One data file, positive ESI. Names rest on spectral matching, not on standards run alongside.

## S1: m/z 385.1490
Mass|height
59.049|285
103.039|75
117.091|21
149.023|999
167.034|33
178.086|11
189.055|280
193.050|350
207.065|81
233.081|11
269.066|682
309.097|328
C18H25O9+; most likely C18H24O9 as [M+H]+. No structure assigned. RT 628 s.
Peak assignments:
  59.049: C3H7O+
  103.039: C4H7O3+
  149.023: C8H5O3+
  189.055: C11H9O3+ (loss of C7H16O6)
  193.050: C10H9O4+ (loss of C8H16O5)
  207.065: C11H11O4+ (loss of C7H14O5)
  269.066: C12H13O7+ (loss of C6H12O2)
  309.097: C15H17O7+ (loss of C3H8O2)

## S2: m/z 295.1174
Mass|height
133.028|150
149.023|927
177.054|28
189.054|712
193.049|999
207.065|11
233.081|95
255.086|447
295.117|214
Composition C15H19O6+; not identified further. Class: Benzene and substituted derivatives. RT 613 s.
Peak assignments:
  133.028: C8H5O2+ (loss of C7H14O4)
  149.023: C8H5O3+ (loss of C7H14O3)
  189.054: C11H9O3+ (loss of C4H10O3)
  193.049: C10H9O4+ (loss of C5H10O2)
  233.081: C13H13O4+ (loss of C2H6O2)
  255.086: C12H15O6+ (loss of C3H4)
  295.117: precursor

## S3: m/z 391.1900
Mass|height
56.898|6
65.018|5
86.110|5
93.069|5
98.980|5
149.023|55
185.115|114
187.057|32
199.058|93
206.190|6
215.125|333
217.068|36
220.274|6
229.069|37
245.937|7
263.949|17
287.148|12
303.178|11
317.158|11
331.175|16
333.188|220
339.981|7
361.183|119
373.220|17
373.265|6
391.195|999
Unassigned. RT 621 s.

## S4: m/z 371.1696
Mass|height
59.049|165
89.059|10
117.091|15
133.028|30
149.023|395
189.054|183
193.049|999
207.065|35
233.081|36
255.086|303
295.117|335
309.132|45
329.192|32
Composition C18H27O8+; not identified further. RT 615 s.
Peak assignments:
  59.049: C3H7O+
  149.023: C8H5O3+
  189.054: C11H9O3+ (loss of C7H18O5)
  193.049: C10H9O4+ (loss of C8H18O4)
  255.086: C12H15O6+ (loss of C6H12O2)
  295.117: C15H19O6+ (loss of C3H8O2)
  309.132: C16H21O6+ (loss of C2H6O2)

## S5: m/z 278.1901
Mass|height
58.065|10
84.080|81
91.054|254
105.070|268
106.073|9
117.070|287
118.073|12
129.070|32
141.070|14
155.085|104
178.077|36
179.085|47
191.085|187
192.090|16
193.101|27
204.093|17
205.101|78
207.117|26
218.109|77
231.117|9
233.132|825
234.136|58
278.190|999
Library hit: Amitriptyline; C20H23N; [M+H]+; CN(C)CCC=C1c2ccccc2CCc2ccccc21. RT 618 s.
Peak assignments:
  58.065: C3H8N+ dimethyliminium
  84.080: C5H10N+ (loss of C15H14)
  91.054: C7H7+ benzyl/tropylium
  105.070: C8H9+ (loss of C12H15N)
  117.070: C9H9+ (loss of C11H15N)
  129.070: C10H9+ (loss of C10H15N)
  141.070: C11H9+ (loss of C9H15N)
  155.085: C12H11+ (loss of C8H13N)
  179.085: C14H11+ (loss of C6H13N)
  191.085: C15H11+ (loss of C5H13N)
  193.101: C15H13+ (loss of C5H11N)
  205.101: C16H13+ (piece *C=C1c2ccccc2CCc2ccccc21)
  207.117: C16H15+ (piece *C=C1c2ccccc2CCc2ccccc21)
  233.132: C18H17+ (loss of C2H7N)
  278.190: precursor

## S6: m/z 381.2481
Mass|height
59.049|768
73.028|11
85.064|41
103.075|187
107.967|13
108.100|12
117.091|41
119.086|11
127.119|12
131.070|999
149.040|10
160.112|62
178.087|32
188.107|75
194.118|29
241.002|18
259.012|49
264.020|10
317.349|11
C18H37O8+; most likely C18H36O8 as [M+H]+. No structure assigned. Class: Organooxygen compounds. RT 623 s.
Chance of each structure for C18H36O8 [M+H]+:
  CC(O)COC(C)COC(C)COC(C)COC(C)COC(C)C(=O)O (in silico): 18%
  CC(O)COC(C)COC(C)COC(C)C(=O)OC(C)COC(C)CO: 5%
  CC(O)COC(C)COC(C)COC(C)COC(C)COCCC(=O)O: 3%
  something else: 74%
Peak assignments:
  59.049: C3H7O+
  85.064: C5H9O+
  103.075: C5H11O2+
  117.091: C6H13O2+
  131.070: C6H11O3+

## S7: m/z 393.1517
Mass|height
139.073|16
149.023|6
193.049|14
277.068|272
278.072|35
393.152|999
C18H26NaO8+; most likely C18H26O8 as [M+Na]+. No structure assigned. RT 610 s.
Peak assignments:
  139.073: C6H12NaO2+
  193.049: C10H9O4+
  277.068: C12H14NaO6+ (loss of C6H12O2)
  393.152: precursor

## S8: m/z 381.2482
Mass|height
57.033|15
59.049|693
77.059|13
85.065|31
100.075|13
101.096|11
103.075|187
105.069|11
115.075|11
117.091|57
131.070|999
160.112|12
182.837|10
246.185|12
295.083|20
C18H37O8+; most likely C18H36O8 as [M+H]+. No structure assigned. Class: Organooxygen compounds. RT 614 s.
Chance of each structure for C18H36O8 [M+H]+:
  CC(O)COC(C)COC(C)COC(C)COC(C)COC(C)C(=O)O (in silico): 18%
  CC(O)COC(C)COC(C)COC(C)C(=O)OC(C)COC(C)CO: 5%
  CC(O)COC(C)COC(C)COC(C)COC(C)COCCC(=O)O: 3%
  something else: 74%
Peak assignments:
  59.049: C3H7O+
  103.075: C5H11O2+
  117.091: C6H13O2+
  131.070: C6H11O3+

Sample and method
Source given for the study: environmental samples
Instrument: Q Exactive
Preparation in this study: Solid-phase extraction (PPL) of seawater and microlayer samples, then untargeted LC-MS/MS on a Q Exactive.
Material: filter
Extract: solid-phase extraction (PPL)
Setting: seaspray mesocosm
Title: Environmental MEtabolomics from SEASCAPE Ocean Seaspray Mesocosm Experiment 2019
